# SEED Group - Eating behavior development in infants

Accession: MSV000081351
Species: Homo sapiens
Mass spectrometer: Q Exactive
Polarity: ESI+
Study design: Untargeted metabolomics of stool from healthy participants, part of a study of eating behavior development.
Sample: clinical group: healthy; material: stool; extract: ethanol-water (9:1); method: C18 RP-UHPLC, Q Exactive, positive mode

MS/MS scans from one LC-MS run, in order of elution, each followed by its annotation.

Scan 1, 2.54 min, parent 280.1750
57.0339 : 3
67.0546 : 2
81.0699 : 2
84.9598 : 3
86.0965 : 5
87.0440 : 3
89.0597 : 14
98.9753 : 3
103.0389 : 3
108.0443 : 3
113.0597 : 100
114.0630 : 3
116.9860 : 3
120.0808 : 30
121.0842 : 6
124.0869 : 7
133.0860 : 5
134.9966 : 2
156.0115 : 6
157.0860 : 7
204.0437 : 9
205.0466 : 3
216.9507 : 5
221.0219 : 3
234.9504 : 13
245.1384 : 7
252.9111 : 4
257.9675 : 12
Main product ions: 245.1384 C12H21O5+, 113.0597 C6H9O2+, 89.0597 C4H9O2+. Ion formula C12H26NO6+; adduct and structure open.

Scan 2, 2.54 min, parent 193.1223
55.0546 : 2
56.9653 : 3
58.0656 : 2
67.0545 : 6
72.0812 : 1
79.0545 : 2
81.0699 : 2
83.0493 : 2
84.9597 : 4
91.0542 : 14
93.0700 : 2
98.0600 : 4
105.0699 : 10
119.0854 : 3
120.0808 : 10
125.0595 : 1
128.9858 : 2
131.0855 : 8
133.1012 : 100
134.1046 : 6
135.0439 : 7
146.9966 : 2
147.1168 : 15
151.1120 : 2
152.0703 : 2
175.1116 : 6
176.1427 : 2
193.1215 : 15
Fragments: 147.1168 C11H15+, 131.0855 C10H11+, 105.0699 C8H9+, 91.0542 C7H7+. Ion formula C12H17O2+; adduct and structure open.
Ranked candidates for C12H16O2 [M+H]+: CC(=O)OC1CC2CC1C1CC=CC21 (0.21) | C=C(C)C1C=CC2(C)OC(=O)CC2C1 (0.06) | other (0.73)

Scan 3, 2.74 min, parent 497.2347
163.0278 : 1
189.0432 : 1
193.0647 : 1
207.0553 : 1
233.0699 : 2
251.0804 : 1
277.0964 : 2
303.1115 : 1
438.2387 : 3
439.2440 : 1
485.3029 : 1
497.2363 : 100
Unknown.

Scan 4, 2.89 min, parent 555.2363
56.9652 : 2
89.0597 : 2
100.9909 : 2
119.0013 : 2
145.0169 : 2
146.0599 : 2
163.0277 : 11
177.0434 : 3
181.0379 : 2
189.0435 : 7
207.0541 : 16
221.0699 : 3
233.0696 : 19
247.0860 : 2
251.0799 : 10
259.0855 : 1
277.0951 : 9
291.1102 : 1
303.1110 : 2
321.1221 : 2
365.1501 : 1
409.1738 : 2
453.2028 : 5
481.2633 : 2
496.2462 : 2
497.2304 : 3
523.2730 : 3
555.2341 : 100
No confident match or formula.

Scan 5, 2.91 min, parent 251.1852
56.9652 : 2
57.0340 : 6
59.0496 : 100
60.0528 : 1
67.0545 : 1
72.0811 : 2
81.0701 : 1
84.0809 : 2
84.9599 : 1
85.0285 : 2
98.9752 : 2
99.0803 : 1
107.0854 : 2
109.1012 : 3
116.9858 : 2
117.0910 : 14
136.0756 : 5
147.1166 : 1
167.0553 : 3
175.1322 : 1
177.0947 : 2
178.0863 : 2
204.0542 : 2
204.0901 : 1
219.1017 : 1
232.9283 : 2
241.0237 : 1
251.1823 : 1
Fragment formulas: 117.0910 C6H13O2+, 59.0496 C3H7O+, 57.0340 C3H5O+. C12H27O5+; most likely C12H26O5 as [M+H]+. No structure assigned. Class: Organooxygen compounds.
Ranked candidates for C12H26O5 [M+H]+: Tetrapropylene glycol, CC(O)COC(C)COC(C)COC(C)CO (0.48) | CC(O)COCC(C)OC(C)COCC(C)O (0.06) | 3-[3-[3-(3-hydroxypropoxy)propoxy]propoxy]propan-1-ol, OCCCOCCCOCCCOCCCO (0.05) | CC(O)COC(C)COCC(C)OCC(C)O (0.03) | other (0.38)

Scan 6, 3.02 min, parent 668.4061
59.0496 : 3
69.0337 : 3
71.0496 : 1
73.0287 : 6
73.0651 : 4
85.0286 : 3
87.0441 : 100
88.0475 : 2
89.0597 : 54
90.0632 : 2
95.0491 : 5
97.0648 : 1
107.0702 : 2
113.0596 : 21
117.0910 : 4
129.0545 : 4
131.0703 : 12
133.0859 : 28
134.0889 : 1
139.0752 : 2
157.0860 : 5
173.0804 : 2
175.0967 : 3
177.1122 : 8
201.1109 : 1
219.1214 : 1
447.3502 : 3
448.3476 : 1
Ion formula C28H62NO16+; adduct and structure open. Another ion of the same compound would help confirm this.

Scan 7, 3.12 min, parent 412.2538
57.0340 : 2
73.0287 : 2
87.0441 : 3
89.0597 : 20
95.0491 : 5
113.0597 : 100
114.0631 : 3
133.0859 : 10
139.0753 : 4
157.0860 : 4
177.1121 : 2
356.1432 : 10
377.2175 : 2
Main product ions: 113.0597 C6H9O2+, 95.0491 C6H7O+, 89.0597 C4H9O2+. C18H38NO9+; most likely C18H34O9 as [M+NH4]+. No structure assigned.
Ranked candidates for C18H34O9 [M+NH4]+: C=C(C)C(=O)OCCOCCOCCOCCOCCOCCOCCO (0.24) | C#COCCOCCOCCOCCOCCOCCOCCOCCO (0.05) | other (0.71)

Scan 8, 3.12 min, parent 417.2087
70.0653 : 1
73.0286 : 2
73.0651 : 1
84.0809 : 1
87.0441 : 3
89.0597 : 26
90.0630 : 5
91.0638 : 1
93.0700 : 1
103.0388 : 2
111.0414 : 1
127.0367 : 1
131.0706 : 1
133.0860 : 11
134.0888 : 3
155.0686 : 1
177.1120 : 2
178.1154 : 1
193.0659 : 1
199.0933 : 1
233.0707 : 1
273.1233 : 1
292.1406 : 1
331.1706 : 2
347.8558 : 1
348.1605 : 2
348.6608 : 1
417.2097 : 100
C18H34NaO9+; most likely C18H34O9 as [M+Na]+. No structure assigned. Another ion of the same compound would help confirm this.

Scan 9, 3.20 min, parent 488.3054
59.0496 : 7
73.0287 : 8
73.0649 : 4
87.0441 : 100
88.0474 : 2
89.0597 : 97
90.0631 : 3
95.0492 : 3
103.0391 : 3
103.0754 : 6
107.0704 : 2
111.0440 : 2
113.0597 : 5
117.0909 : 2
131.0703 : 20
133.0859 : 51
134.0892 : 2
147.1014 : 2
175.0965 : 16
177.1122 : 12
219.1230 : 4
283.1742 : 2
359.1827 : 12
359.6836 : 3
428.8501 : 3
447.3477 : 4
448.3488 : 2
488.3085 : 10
Main product ions: 177.1122 C8H17O4+, 175.0965 C8H15O4+, 131.0703 C6H11O3+, 89.0597 C4H9O2+, 87.0441 C4H7O2+, 73.0287 C3H5O2+. C21H46NO11+; most likely C21H42O11 as [M+NH4]+. No structure assigned.
Ranked candidates: OCCOCCOCCOCCOCCOCCOCCOCCOCCOCC1CO1 as [M+NH4]+ (0.12) | COCCOCCOCCOCCOCCOCCOCCOCCOCCC(=O)OC as [M+NH4]+ (0.09) | NCOCCOCCOCCOCCOCCOCCOCCOCCOCCOCCO as [M+H]+ (0.05) | other (0.74)

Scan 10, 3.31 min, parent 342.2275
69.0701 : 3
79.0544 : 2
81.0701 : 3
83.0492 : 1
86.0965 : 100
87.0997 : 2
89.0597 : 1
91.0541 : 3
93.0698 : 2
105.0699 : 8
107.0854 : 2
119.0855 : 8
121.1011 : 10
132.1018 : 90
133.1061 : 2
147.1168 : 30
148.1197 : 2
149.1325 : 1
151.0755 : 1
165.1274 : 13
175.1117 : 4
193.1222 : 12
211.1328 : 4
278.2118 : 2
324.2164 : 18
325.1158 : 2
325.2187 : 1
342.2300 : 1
Fragment formulas: 324.2164 C18H30NO4+, 132.1018 C6H14NO2+, 86.0965 C5H12N+. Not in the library, but it fragments like FA 10:1 amide of leucine offset by +58.0055 = +C2H2O2. Formula C18H31NO5, [M+H]+. The scaffold is a hypothesis.

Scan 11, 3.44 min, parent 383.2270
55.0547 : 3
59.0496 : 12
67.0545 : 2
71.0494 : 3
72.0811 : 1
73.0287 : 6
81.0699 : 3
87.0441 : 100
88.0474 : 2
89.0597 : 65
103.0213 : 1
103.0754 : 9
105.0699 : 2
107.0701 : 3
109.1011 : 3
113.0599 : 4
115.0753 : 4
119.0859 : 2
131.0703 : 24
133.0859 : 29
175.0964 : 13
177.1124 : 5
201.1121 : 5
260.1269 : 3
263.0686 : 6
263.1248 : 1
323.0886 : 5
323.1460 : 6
Main product ions: 175.0964 C8H15O4+, 131.0703 C6H11O3+, 103.0754 C5H11O2+, 89.0597 C4H9O2+, 87.0441 C4H7O2+, 59.0496 C3H7O+. C17H35O9+; most likely C17H34O9 as [M+H]+. No structure assigned.
Ranked candidates for C17H34O9 [M+H]+: COCCOCCOCCOCCOCCOCCOCCC(=O)OC (0.13) | 2-methoxy-1,4,7,10,13,16,19,22-octaoxacyclotetracosane, COC1COCCOCCOCCOCCOCCOCCOCCO1 (0.06) | other (0.81)

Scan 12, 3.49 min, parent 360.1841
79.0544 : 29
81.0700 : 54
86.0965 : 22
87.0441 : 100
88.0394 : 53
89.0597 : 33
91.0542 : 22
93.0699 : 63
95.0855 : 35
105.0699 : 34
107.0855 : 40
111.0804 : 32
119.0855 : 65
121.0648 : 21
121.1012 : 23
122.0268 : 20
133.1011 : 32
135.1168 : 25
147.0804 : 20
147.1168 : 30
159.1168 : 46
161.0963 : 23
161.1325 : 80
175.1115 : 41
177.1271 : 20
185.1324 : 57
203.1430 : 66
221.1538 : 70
Fragment formulas: 221.1538 C14H21O2+, 161.1325 C12H17+, 87.0441 C4H7O2+. C17H30NO5S+; most likely C17H29NO5S as [M+H]+. No structure assigned.

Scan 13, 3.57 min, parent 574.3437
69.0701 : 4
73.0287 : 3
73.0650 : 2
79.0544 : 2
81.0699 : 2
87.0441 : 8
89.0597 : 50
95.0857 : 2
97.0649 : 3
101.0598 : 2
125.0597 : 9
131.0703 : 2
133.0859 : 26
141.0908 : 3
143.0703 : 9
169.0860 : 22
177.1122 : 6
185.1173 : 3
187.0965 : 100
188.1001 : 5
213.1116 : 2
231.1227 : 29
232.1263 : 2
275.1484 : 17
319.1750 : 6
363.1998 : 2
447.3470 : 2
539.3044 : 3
Fragment formulas: 231.1227 C11H19O5+, 187.0965 C9H15O4+, 89.0597 C4H9O2+. C25H52NO13+; most likely C25H48O13 as [M+NH4]+. No structure assigned.
Ranked candidates for C25H48O13 [M+NH4]+: O=C(O)CCCCCC(=O)OCCOCCOCCOCCOCCOCCOCCOCCOCCO (in silico) (0.19) | other (0.81)

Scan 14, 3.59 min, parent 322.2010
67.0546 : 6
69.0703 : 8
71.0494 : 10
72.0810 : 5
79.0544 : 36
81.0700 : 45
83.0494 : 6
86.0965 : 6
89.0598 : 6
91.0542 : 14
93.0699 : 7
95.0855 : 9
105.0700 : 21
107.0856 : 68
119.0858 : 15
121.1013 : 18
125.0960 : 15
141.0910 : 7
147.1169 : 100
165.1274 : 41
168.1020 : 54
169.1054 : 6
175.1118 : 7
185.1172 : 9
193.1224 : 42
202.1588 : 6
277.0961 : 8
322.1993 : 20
Fragments: 168.1020 C9H14NO2+, 147.1169 C11H15+, 107.0856 C8H11+. Ion formula C18H28NO4+; adduct and structure open.

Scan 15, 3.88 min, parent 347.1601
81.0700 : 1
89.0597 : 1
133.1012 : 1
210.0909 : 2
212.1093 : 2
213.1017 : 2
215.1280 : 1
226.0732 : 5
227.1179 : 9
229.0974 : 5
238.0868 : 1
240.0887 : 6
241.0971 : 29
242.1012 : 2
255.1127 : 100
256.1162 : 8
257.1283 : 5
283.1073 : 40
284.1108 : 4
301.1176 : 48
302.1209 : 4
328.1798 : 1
C18H23N2O5+; most likely C18H22N2O5 as [M+H]+. No structure assigned.

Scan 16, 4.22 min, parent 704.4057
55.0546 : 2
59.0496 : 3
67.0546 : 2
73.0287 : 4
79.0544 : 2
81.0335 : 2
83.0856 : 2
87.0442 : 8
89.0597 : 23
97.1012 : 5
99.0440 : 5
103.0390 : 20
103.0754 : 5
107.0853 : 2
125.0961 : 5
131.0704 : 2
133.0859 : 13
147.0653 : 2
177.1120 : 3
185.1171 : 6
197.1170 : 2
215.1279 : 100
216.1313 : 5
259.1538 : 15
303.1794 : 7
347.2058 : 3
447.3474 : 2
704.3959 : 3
Assigned ions: 215.1279 C11H19O4+, 89.0597 C4H9O2+. C31H62NO16+; most likely C31H58O16 as [M+NH4]+. No structure assigned. Class: Carboxylic acids and derivatives.
Ranked candidates for C31H58O16 [M+NH4]+: O=C(O)CCCCCCCC(=O)OCCOCCOCCOCCOCCOCCOCCOCCOCCOCCOCC(=O)O (in silico) (0.22) | other (0.78)

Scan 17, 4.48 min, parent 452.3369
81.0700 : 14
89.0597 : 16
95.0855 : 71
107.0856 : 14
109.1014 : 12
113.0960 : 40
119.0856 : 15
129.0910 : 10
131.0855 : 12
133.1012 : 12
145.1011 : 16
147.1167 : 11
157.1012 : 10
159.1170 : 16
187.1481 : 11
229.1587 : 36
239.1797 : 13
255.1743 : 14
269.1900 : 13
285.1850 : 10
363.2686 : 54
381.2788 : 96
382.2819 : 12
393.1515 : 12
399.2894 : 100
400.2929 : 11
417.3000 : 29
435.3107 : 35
Fragments: 399.2894 C26H39O3+, 381.2788 C26H37O2+, 363.2686 C26H35O+, 229.1587 C16H21O+, 113.0960 C7H13O+, 95.0855 C7H11+. C26H46NO5+; most likely C26H42O5 as [M+NH4]+. No structure assigned. Class: Steroids and steroid derivatives.

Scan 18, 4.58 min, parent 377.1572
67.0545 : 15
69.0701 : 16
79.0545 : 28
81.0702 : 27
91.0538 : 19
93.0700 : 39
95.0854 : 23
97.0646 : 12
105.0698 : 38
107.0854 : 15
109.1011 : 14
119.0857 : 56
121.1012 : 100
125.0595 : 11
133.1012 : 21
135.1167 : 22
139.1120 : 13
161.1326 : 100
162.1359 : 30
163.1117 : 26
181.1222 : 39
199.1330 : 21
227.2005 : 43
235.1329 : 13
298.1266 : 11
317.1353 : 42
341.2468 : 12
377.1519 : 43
Assigned ions: 161.1326 C12H17+, 121.1012 C9H13+, 119.0857 C9H11+. C18H26NaO7+; most likely C18H26O7 as [M+Na]+. No structure assigned.
Ranked candidates for C18H26O7 [M+Na]+: CC(=O)OCC(OC(C)=O)C(OC(C)=O)C1CC(C)=C(C)CC1C=O (0.33) | COC(=O)C=CCCCCC1C(OC(C)=O)CC(OC(C)=O)C1C=O (0.03) | COC(=O)CC=C(C)C(C)C1C=CC(OC(C)=O)C(COC(C)=O)O1 (0.03) | other (0.61)

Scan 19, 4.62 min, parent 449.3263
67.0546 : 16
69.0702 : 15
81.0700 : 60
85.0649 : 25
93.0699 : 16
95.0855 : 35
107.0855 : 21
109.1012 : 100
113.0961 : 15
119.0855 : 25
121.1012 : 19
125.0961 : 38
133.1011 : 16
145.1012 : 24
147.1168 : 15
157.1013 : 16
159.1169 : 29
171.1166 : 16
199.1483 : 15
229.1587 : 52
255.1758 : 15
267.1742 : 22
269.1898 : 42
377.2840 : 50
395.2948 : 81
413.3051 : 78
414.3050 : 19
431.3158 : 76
Fragments: 431.3158 C27H43O4+, 413.3051 C27H41O3+, 395.2948 C27H39O2+, 229.1587 C16H21O+, 109.1012 C8H13+, 81.0700 C6H9+. Ion formula C27H45O5+; adduct and structure open. Class: Steroids and steroid derivatives.

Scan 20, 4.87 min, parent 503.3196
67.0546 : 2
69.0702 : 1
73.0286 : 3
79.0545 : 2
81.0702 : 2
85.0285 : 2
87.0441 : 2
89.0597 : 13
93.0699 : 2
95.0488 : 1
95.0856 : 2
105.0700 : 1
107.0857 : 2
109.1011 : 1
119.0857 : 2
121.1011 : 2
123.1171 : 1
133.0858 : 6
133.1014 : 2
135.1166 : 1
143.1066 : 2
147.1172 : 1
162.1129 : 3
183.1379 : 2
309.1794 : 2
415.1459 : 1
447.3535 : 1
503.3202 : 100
C24H48NaO9+; most likely C24H48O9 as [M+Na]+. No structure assigned. Class: Fatty Acyls. Another ion of the same compound would help confirm this.

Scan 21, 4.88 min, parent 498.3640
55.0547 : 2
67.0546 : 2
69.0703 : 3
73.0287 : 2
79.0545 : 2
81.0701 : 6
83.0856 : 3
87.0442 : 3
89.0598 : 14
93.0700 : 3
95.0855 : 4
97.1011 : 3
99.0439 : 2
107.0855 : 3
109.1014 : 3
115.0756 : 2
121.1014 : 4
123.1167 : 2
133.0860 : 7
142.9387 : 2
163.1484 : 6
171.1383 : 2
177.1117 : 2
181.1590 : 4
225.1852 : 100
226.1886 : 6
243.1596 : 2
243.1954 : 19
Main product ions: 243.1954 C14H27O3+, 225.1852 C14H25O2+, 163.1484 C12H19+, 121.1014 C9H13+, 89.0598 C4H9O2+, 81.0701 C6H9+. C24H52NO9+; most likely C24H48O9 as [M+NH4]+. No structure assigned. Class: Fatty Acyls.

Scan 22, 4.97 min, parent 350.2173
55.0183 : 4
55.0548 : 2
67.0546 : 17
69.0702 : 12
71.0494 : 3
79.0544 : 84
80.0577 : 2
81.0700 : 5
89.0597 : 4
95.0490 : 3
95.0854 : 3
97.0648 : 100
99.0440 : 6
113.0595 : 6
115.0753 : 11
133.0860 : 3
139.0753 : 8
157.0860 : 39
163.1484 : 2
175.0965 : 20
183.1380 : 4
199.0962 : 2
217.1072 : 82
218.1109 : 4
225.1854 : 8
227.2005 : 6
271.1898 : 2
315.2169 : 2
Fragments: 217.1072 C10H17O5+, 157.0860 C8H13O3+, 97.0648 C6H9O+, 79.0544 C6H7+. C16H32NO7+; most likely C16H28O7 as [M+NH4]+. No structure assigned.
